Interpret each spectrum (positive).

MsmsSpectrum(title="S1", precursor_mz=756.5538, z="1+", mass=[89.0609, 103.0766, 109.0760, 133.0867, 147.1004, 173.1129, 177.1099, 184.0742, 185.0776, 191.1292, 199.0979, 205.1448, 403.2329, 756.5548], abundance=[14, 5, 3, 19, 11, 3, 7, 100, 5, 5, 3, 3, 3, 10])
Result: phosphatidylcholine; PC 34:3; C42H78NO8P; [M+H]+. tR 559 s.
Peak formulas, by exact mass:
- 756.5548 = C42H79NO8P+ (precursor)
- 191.1292 = C9H19O4+
- 184.0742 = C5H15NO4P+
- 103.0766 = C5H11O2+

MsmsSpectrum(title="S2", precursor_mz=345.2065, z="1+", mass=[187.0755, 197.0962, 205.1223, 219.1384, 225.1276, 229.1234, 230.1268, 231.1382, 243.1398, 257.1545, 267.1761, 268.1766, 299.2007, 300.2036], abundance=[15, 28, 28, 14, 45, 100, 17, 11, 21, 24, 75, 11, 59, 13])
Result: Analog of carnosol (CC(C)c1cc2c(c(O)c1O)C13CCCC(C)(C)C1CC2OC3=O); mass difference +14.0157, +CH2. So [M+H]+ of C21H28O4. Likely change: one more CH2 (methylated form or homolog). Treat the relationship as a lead only. tR 435 s.
Peak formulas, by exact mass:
- 299.2007 = C20H27O2+ loss of CH2O2
- 267.1761 = C19H23O+ loss of C2H6O3
- 257.1545 = C17H21O2+ loss of C4H8O2
- 243.1398 = C16H19O2+ loss of C5H10O2
- 231.1382 = C15H19O2+ loss of C6H10O2
- 229.1234 = C15H17O2+ loss of C6H12O2
- 225.1276 = C16H17O+ loss of C5H12O3
- 219.1384 = C14H19O2+ loss of C7H10O2
- 205.1223 = C13H17O2+ loss of C8H12O2
- 197.0962 = C14H13O+ loss of C7H16O3
- 187.0755 = C12H11O2+ loss of C9H18O2

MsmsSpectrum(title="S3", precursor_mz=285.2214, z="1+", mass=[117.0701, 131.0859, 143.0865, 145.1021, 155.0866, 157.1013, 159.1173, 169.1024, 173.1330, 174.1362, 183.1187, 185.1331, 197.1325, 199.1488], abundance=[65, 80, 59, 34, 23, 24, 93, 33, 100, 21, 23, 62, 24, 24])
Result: Ion C20H29O+, likely [M+H]+ of C20H28O; structure open. Likely class: Prenol lipids. (p = 0.84). tR 440 s.
Peak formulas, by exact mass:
- 199.1488 = C15H19+ loss of C5H10O
- 197.1325 = C15H17+ loss of C5H12O
- 185.1331 = C14H17+ loss of C6H12O
- 173.1330 = C13H17+ loss of C7H12O
- 169.1024 = C13H13+ loss of C7H16O
- 159.1173 = C12H15+ loss of C8H14O
- 157.1013 = C12H13+ loss of C8H16O
- 155.0866 = C12H11+ loss of C8H18O
- 145.1021 = C11H13+ loss of C9H16O
- 143.0865 = C11H11+ loss of C9H18O
- 131.0859 = C10H11+ loss of C10H18O
- 117.0701 = C9H9+ loss of C11H20O
Structure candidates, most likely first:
- 42% Dehydroabietal, CC(C)c1ccc2c(c1)CCC1C(C)(C=O)CCCC21C as [M+H]+
- 17% 7alpha-hydroxydehydroabietinol, CC(C)c1ccc2c(c1)C(O)CC1C(C)(CO)CCCC21C as [M+H-H2O]+
- 8% CC(C)c1ccc2c(c1)CCC1C2(C)CCC(O)C12CC2 as [M+H]+
- 6% CC(C)c1ccc2c(c1)CCC1C(C)(C)C(=O)CCC21C as [M+H]+
- 27% other

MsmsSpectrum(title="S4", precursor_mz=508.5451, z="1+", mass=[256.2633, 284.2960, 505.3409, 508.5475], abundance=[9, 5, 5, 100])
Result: Ion C34H70NO+, likely [M+H]+ of C34H69NO; structure open. (p = 0.94). tR 715 s.
Peak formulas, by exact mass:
- 508.5475 = C34H70NO+ (precursor)
- 284.2960 = C18H38NO+
- 256.2633 = C16H34NO+
Structure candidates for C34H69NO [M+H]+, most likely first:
- 46% N-octadecylhexadecanamide, CCCCCCCCCCCCCCCCCCNC(=O)CCCCCCCCCCCCCCC
- 54% other

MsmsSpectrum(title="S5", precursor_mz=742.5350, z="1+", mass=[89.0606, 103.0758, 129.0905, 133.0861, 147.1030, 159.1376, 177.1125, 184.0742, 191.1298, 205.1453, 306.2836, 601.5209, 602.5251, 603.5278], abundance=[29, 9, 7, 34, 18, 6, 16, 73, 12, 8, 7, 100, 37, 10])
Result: Composition C41H77NO8P+; not identified further. Likely class: Glycerophospholipids. (p = 0.98). tR 609 s.
Peak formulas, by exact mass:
- 601.5209 = C39H69O4+ loss of C2H8NO4P
- 184.0742 = C5H15NO4P+
- 159.1376 = C9H19O2+
- 147.1030 = C7H15O3+
- 129.0905 = C7H13O2+
- 103.0758 = C5H11O2+

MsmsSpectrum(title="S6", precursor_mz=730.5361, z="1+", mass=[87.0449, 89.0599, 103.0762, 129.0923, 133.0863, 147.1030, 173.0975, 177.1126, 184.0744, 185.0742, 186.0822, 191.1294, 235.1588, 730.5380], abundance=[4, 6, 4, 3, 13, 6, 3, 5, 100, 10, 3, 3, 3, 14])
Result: Fragments are those of a phosphatidylcholine. Mass fits PC 32:2, C40H76NO8P, as [M+H]+. Sum composition; the individual chains are not resolved. tR 540 s.
Peak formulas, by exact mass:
- 730.5380 = C40H77NO8P+ (precursor)
- 184.0744 = C5H15NO4P+
- 147.1030 = C7H15O3+
- 103.0762 = C5H11O2+

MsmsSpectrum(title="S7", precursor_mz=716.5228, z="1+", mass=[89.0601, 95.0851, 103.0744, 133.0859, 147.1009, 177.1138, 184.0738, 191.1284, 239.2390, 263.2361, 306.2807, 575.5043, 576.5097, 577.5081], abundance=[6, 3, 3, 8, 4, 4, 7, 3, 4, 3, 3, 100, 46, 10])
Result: Composition C39H75NO8P+; not identified further. (p = 1.00). tR 562 s.
Peak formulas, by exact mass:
- 575.5043 = C37H67O4+ loss of C2H8NO4P
- 184.0738 = C5H15NO4P+

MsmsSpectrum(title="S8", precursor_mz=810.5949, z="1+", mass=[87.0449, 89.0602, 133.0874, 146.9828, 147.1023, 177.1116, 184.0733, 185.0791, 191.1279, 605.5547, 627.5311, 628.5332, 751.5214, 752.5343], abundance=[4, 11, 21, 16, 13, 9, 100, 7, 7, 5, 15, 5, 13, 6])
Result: Composition C44H86NNaO8P+; not identified further. Likely class: Glycerophospholipids. (p = 0.95). tR 557 s.
Peak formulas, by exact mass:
- 191.1279 = C9H19O4+
- 147.1023 = C7H15O3+
- 146.9828 = C2H5NaO4P+

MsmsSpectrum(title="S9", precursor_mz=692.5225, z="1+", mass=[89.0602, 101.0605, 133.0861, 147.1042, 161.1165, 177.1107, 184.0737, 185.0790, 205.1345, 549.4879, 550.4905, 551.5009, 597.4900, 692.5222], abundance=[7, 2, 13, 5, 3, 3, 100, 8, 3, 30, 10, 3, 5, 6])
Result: Fragments are those of a phosphatidylcholine. Mass fits PC 29:0, C37H74NO8P, as [M+H]+. tR 565 s.
Peak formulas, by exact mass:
- 692.5222 = C37H75NO8P+ (precursor)
- 549.4879 = C35H65O4+ loss of C2H10NO4P
- 184.0737 = C5H15NO4P+

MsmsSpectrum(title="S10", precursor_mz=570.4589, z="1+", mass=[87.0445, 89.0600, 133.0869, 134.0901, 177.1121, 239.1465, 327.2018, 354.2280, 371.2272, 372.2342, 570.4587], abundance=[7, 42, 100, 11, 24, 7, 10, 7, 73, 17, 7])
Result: Ion C29H64NO9+, likely [M+NH4]+ of C29H60O9; structure open. (p = 0.94). tR 486 s.
Peak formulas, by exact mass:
- 570.4587 = C29H64NO9+ (precursor)
- 371.2272 = C16H35O9+ loss of C13H29N
- 327.2018 = C14H31O8+
- 177.1121 = C8H17O4+
- 133.0869 = C6H13O3+
- 89.0600 = C4H9O2+
- 87.0445 = C4H7O2+
Structure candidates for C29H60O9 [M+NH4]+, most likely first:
- 26% CCCCCCCCCCCC(C)OCCOCCOCCOCCOCCOCCOCCOCCO
- 14% CCCCCCCCCCCCCOCCOCCOCCOCCOCCOCCOCCOCCO
- 4% CCCCCCCCCCC(CC)OCCOCCOCCOCCOCCOCCOCCOCCO (in silico)
- 3% CCCCCCC(CCCCCC)OCCOCCOCCOCCOCCOCCOCCOCCO (in silico)
- 53% other

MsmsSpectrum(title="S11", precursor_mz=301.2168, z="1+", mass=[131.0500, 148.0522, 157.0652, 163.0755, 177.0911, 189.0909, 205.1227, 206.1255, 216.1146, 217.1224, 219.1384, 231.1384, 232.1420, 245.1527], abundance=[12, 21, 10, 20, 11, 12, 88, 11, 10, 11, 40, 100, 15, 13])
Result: Composition C20H29O2+; not identified further. (p = 1.00). tR 450 s.
Peak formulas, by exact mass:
- 231.1384 = C15H19O2+ loss of C5H10
- 219.1384 = C14H19O2+ loss of C6H10
- 217.1224 = C14H17O2+ loss of C6H12
- 205.1227 = C13H17O2+ loss of C7H12
- 189.0909 = C12H13O2+ loss of C8H16
- 177.0911 = C11H13O2+ loss of C9H16
- 163.0755 = C10H11O2+ loss of C10H18
- 157.0652 = C11H9O+ loss of C9H20O
- 148.0522 = C9H8O2+•
- 131.0500 = C9H7O+ loss of C11H22O
Structure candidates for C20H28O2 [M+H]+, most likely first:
- 9% C=C(C)c1cc2c(c(OC)c1O)C1(C)CCCC(C)(C)C1C2
- 3% COc1c(C(C)C)cc2c(c1O)C1=C(CC2)C(C)(C)CCC1 (in silico)
- 88% other

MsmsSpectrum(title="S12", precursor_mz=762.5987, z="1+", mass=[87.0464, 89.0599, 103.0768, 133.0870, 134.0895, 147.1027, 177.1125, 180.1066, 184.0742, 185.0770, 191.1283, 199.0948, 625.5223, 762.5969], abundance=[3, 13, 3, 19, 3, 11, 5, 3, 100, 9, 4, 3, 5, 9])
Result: Lipid: PC 34:0 (C42H84NO8P, [M+H]+). tR 552 s.
Peak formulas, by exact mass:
- 762.5969 = C42H85NO8P+ (precursor)
- 625.5223 = C41H69O4+ loss of CH16NO4P
- 191.1283 = C9H19O4+
- 184.0742 = C5H15NO4P+
- 147.1027 = C7H15O3+

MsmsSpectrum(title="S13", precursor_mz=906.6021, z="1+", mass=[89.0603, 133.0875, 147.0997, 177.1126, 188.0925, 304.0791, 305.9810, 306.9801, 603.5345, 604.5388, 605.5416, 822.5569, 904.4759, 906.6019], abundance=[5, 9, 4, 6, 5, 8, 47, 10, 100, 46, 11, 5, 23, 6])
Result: Ion C47H89NO13P+, likely [M+H]+ of C47H88NO13P; structure open. (p = 0.98). tR 576 s.
Peak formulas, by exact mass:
- 906.6019 = C47H89NO13P+ (precursor)
- 603.5345 = C39H71O4+
- 304.0791 = C8H19NO9P+
- 188.0925 = C8H14NO4+
Structure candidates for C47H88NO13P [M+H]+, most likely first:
- 46% CCCCCC=CCC=CCCCCCCCC(=O)OC(COC(=O)CCCCCCCCCCCCCCCCC)COP(=O)(O)OCCNCC1(O)OCC(O)C(O)C1O
- 54% other

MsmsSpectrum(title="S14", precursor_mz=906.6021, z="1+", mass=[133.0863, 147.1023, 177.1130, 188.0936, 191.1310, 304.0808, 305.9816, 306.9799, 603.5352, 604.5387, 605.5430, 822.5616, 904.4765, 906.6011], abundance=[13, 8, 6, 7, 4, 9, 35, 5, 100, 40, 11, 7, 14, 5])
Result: Ion C47H89NO13P+, likely [M+H]+ of C47H88NO13P; structure open. Likely class: Glycerophospholipids. (p = 0.97). tR 597 s.
Peak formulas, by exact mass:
- 906.6011 = C47H89NO13P+ (precursor)
- 603.5352 = C39H71O4+
- 304.0808 = C8H19NO9P+
- 147.1023 = C7H15O3+
Structure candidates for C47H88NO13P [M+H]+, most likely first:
- 46% CCCCCC=CCC=CCCCCCCCC(=O)OC(COC(=O)CCCCCCCCCCCCCCCCC)COP(=O)(O)OCCNCC1(O)OCC(O)C(O)C1O
- 54% other

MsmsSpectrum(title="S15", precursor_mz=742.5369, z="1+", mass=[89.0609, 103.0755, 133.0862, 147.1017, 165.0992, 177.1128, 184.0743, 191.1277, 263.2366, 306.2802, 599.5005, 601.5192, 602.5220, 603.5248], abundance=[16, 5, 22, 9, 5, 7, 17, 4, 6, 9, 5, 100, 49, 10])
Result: Composition C41H77NO8P+; not identified further. (p = 0.98). tR 573 s.
Peak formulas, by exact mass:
- 601.5192 = C39H69O4+ loss of C2H8NO4P
- 306.2802 = C20H36NO+
- 263.2366 = C18H31O+
- 191.1277 = C9H19O4+
- 184.0743 = C5H15NO4P+
- 147.1017 = C7H15O3+
- 103.0755 = C5H11O2+

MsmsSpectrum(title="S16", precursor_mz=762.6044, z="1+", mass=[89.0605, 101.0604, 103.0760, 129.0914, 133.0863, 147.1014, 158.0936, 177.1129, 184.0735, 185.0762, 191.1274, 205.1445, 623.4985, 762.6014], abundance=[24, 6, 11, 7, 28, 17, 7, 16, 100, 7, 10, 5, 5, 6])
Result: phosphatidylcholine; PC 34:0; C42H84NO8P; [M+H]+. tR 579 s.
Peak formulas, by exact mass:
- 762.6014 = C42H85NO8P+ (precursor)
- 205.1445 = C10H21O4+
- 191.1274 = C9H19O4+
- 184.0735 = C5H15NO4P+
- 147.1014 = C7H15O3+
- 129.0914 = C7H13O2+
- 103.0760 = C5H11O2+
- 101.0604 = C5H9O2+

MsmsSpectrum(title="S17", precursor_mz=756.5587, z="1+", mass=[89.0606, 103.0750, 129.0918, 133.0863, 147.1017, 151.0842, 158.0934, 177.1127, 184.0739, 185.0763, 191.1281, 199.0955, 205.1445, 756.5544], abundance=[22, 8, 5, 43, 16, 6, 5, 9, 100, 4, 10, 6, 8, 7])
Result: Fragments are those of a phosphatidylcholine. Mass fits PC 34:3, C42H78NO8P, as [M+H]+. tR 603 s.
Peak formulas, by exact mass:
- 756.5544 = C42H79NO8P+ (precursor)
- 205.1445 = C10H21O4+
- 191.1281 = C9H19O4+
- 184.0739 = C5H15NO4P+
- 147.1017 = C7H15O3+
- 129.0918 = C7H13O2+
- 103.0750 = C5H11O2+

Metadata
Source given for the study: food metagenome
MS platform: maXis
Preparation in this study: Standard ethanol extraction; C18 reversed-phase UHPLC on a Bruker maXis Impact, positive-mode LC-MS/MS.
Extract: ethanol
Method: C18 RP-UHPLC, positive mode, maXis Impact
Material: Herb salt, large amount
Title: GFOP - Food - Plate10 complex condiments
